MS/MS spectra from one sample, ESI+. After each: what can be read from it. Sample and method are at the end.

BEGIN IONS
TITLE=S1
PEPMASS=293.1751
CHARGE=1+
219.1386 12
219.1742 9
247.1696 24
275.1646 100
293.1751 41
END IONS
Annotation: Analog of Terrecyclic Acid (C=C1C(=O)CC2C3CCC(C(=O)O)C12CC3(C)C); mass difference +44.0262, +C2H4O. So [M+H]+ of C17H24O4. The formula is firmer than the structure. RT 9.3 min.

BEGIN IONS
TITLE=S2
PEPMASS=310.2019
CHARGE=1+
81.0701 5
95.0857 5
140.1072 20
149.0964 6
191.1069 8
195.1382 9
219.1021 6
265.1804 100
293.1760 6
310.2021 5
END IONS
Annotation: Composition C17H28NO4+; not identified further. RT 9.8 min.

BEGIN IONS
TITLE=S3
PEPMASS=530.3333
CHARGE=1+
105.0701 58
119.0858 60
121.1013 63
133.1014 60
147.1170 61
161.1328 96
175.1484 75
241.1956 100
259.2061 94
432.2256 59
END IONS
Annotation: C27H48NO9+; most likely C27H44O9 as [M+NH4]+. No structure assigned. RT 9.8 min.

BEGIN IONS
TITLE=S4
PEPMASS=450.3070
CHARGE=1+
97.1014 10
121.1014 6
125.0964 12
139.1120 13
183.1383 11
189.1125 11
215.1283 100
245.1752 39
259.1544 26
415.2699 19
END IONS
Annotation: Fragments: 415.2699 C22H39O7+, 259.1544 C13H23O5+, 245.1752 C13H25O4+, 215.1283 C11H19O4+, 139.1120 C9H15O+, 125.0964 C8H13O+. C22H44NO8+; most likely C22H40O8 as [M+NH4]+. No structure assigned. RT 9.3 min.

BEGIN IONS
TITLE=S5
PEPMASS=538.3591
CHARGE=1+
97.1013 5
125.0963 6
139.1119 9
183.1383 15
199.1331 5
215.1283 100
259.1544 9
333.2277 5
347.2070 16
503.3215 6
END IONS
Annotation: Fragment formulas: 347.2070 C17H31O7+, 215.1283 C11H19O4+. C26H52NO10+; most likely C26H48O10 as [M+NH4]+. No structure assigned. RT 9.2 min.

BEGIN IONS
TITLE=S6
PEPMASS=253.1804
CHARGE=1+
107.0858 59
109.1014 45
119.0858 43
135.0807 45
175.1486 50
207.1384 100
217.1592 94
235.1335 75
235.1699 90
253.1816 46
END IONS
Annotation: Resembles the [M+H-H2O]+ spectrum of 5-hydroxyculmorin (CC1(C)C(O)CCC2(C)C3C(O)CC2(C)C(O)C31, m/z 237.1849); the precursor differs by +O. Ion formula C15H25O3+. The formula is firmer than the structure. RT 9.0 min.

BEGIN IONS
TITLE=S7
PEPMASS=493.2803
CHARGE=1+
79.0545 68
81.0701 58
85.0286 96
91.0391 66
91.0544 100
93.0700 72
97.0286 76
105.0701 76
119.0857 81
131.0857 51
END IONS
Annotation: Composition C27H41O8+; not identified further. RT 9.1 min.

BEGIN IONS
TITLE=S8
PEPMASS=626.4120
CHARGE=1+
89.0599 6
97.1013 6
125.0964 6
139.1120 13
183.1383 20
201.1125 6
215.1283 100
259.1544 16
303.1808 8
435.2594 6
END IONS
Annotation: C30H60NO12+; most likely C30H56O12 as [M+NH4]+. No structure assigned. RT 9.2 min.

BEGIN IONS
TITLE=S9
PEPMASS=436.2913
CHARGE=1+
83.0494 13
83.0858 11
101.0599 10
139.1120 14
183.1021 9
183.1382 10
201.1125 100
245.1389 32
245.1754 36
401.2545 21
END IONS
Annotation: Assigned ions: 245.1754 C13H25O4+, 201.1125 C10H17O4+. C21H42NO8+; most likely C21H38O8 as [M+NH4]+. No structure assigned. RT 8.9 min.

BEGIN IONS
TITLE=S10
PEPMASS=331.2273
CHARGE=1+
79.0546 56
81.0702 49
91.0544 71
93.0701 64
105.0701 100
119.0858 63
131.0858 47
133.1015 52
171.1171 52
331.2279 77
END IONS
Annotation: Composition C21H31O3+; not identified further. RT 9.1 min.

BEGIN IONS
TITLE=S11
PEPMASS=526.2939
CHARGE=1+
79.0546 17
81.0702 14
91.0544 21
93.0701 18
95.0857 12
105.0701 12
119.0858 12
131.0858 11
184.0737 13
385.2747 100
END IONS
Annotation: Fragments: 385.2747 C25H37O3+, 93.0701 C7H9+, 91.0544 C7H7+, 79.0546 C6H7+. Composition C27H45NO7P+; not identified further. Likely class: Glycerophospholipids. RT 9.9 min.

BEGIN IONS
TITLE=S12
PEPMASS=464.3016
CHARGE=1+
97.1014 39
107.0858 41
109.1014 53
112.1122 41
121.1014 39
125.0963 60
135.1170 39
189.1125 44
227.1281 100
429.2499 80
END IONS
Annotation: Composition C26H42NO6+; not identified further. RT 9.4 min.

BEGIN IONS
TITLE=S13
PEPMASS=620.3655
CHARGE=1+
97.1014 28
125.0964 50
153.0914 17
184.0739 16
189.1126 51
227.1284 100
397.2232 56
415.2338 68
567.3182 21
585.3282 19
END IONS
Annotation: Best ion formula, uncertain: C30H54NO12+. RT 9.6 min.

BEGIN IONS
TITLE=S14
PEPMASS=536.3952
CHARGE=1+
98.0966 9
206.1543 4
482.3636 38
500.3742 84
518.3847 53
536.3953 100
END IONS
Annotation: Composition C31H54NO6+; not identified further. RT 9.8 min.

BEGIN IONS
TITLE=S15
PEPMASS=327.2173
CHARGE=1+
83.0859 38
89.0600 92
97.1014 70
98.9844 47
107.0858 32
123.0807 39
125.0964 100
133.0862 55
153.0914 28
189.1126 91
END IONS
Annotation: Best ion formula, uncertain: C18H31O5+. RT 9.4 min.

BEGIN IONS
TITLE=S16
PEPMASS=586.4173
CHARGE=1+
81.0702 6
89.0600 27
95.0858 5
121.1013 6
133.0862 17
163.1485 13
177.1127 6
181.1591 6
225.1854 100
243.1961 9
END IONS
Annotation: C28H60NO11+; most likely C28H56O11 as [M+NH4]+. No structure assigned. Likely class: Fatty Acyls. RT 8.8 min.

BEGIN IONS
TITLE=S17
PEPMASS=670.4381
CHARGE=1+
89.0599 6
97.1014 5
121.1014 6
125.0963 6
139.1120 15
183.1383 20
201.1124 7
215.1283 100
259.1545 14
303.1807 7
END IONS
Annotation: Fragments: 215.1283 C11H19O4+, 183.1383 C11H19O2+, 139.1120 C9H15O+. C32H64NO13+; most likely C32H60O13 as [M+NH4]+. No structure assigned. RT 9.2 min.

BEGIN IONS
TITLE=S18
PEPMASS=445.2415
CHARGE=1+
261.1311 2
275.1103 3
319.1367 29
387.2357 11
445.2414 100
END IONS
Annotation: Fragment formulas: 387.2357 C18H36NaO7+, 319.1367 C12H24NaO8+, 275.1103 C10H20NaO7+, 261.1311 C10H22NaO6+. C20H38NaO9+; most likely C20H38O9 as [M+Na]+. No structure assigned. Likely class: Carboxylic acids and derivatives. RT 9.3 min.
Structure candidates for C20H38O9 [M+Na]+, most likely first: CCCCCCCC(=O)OCCOCCOCCOCCOCCOCC(=O)O 0.45 | CCCCC(CC)C(=O)OCCOCCOCCOCCOCCOCC(=O)O 0.26 | not listed 0.29

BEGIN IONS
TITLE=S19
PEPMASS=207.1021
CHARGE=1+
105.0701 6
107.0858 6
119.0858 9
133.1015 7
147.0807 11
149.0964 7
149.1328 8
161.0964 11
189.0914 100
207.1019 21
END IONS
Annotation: C12H15O3+; most likely C12H14O3 as [M+H]+. No structure assigned. RT 9.4 min.

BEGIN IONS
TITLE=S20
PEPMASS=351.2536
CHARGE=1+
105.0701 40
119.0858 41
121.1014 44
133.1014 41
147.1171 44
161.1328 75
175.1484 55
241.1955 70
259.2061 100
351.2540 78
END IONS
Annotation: Composition C21H35O4+; not identified further. RT 9.8 min.

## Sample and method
Source given for the study: environmental samples
Instrument: Q Exactive
Study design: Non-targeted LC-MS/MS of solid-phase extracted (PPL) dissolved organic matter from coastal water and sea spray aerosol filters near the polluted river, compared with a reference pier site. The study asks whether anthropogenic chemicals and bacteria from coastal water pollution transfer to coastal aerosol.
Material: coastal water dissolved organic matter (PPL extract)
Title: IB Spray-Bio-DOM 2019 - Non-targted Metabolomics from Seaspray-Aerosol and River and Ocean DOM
